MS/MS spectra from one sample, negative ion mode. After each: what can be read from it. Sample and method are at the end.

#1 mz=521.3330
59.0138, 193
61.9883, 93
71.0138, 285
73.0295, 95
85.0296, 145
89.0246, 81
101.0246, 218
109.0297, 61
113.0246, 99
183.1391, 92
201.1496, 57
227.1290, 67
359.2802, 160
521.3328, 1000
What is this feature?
The ion is C26H49O10-. Energy setting: 27.5.
Annotated peaks: 59.0138 C2H3O2-; 71.0138 C3H3O2-; 73.0295 C3H5O2-; 85.0296 C4H5O2-; 89.0246 C3H5O3-; 101.0246 C4H5O3-; 109.0297 C6H5O2-; 113.0246 C5H5O3-; 183.1391 C11H19O2-; 201.1496 C11H21O3-; 227.1290 C12H19O4-; 359.2802 C20H39O5- loss of C6H10O5; 521.3328 C26H49O10- precursor

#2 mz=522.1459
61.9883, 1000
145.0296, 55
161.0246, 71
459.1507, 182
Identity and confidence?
Formula only (level 4): ion C20H28NO15-; adduct uncertain. Energy setting: 27.5.
Annotated peaks: 145.0296 C9H5O2-; 161.0246 C9H5O3-

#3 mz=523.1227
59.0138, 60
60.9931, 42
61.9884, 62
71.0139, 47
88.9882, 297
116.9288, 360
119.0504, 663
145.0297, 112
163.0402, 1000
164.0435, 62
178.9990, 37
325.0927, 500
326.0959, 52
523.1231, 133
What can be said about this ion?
Likely formula C21H28O13 ([M+Cl]-, ion C21H28ClO13-). Energy setting: 27.5.
Annotated peaks: 59.0138 C2H3O2-; 60.9931 CHO3-; 71.0139 C3H3O2-; 88.9882 C2HO4-; 119.0504 C8H7O-; 145.0297 C9H5O2-; 163.0402 C9H7O3-; 325.0927 C15H17O8- loss of C6H11ClO5; 523.1231 C21H28ClO13- precursor

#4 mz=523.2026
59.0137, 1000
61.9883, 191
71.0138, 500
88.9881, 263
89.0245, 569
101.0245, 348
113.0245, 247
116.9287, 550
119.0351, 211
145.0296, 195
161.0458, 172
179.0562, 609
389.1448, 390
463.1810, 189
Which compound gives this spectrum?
The ion is C22H35O14-. Energy setting: 27.5.
Annotated peaks: 59.0137 C2H3O2-; 71.0138 C3H3O2-; 88.9881 C2HO4-; 89.0245 C3H5O3-; 101.0245 C4H5O3-; 113.0245 C5H5O3-; 119.0351 C4H7O4-; 145.0296 C9H5O2-; 161.0458 C6H9O5-; 179.0562 C6H11O6-; 389.1448 C17H25O10- loss of C5H10O4; 463.1810 C20H31O12- loss of C2H4O2

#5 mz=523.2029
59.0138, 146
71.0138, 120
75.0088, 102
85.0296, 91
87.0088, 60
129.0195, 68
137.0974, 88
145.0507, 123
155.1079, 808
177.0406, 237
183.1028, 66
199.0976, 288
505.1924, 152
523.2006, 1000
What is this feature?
The ion is C22H35O14-. Energy setting: 27.5.
Annotated peaks: 59.0138 C2H3O2-; 71.0138 C3H3O2-; 75.0088 C2H3O3-; 85.0296 C4H5O2-; 87.0088 C3H3O3-; 129.0195 C5H5O4-; 137.0974 C9H13O-; 145.0507 C6H9O4-; 155.1079 C9H15O2-; 177.0406 C6H9O6-; 183.1028 C10H15O3-; 199.0976 C10H15O4-; 505.1924 C22H33O13- loss of H2O; 523.2006 C22H35O14- precursor

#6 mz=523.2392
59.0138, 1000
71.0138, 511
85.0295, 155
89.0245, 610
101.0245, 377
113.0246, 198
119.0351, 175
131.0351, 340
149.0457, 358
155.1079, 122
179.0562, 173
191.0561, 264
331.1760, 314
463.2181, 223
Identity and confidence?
The ion is C23H39O13-. Energy setting: 27.5.
Annotated peaks: 59.0138 C2H3O2-; 71.0138 C3H3O2-; 85.0295 C4H5O2-; 89.0245 C3H5O3-; 101.0245 C4H5O3-; 113.0246 C5H5O3-; 119.0351 C4H7O4-; 131.0351 C5H7O4-; 149.0457 C5H9O5-; 155.1079 C9H15O2-; 179.0562 C6H11O6-; 191.0561 C7H11O6-; 331.1760 C16H27O7- loss of C7H12O6; 463.2181 C21H35O11- loss of C2H4O2

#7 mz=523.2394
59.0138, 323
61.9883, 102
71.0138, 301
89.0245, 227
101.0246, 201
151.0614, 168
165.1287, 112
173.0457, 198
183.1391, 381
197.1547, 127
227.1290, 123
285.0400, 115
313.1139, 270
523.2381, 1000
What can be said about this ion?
The ion is C23H39O13-. Energy setting: 27.5.
Annotated peaks: 59.0138 C2H3O2-; 71.0138 C3H3O2-; 89.0245 C3H5O3-; 101.0246 C4H5O3-; 151.0614 C5H11O5-; 165.1287 C11H17O-; 173.0457 C7H9O5-; 183.1391 C11H19O2-; 197.1547 C12H21O2-; 227.1290 C12H19O4-; 285.0400 C15H9O6-; 313.1139 C11H21O10-; 523.2381 C23H39O13- precursor

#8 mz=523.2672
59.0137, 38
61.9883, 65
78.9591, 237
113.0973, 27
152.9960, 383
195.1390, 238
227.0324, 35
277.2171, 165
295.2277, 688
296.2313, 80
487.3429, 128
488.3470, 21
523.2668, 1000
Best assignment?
Likely formula C24H45O10P ([M-H]-, ion C24H44O10P-). Class: Glycerophospholipids. Energy setting: 27.5.
Annotated peaks: 59.0137 C2H3O2-; 78.9591 O3P-; 152.9960 C3H6O5P-; 195.1390 C12H19O2-; 227.0324 C6H12O7P-; 277.2171 C18H29O2-; 295.2277 C18H31O3-; 523.2668 C24H44O10P- precursor
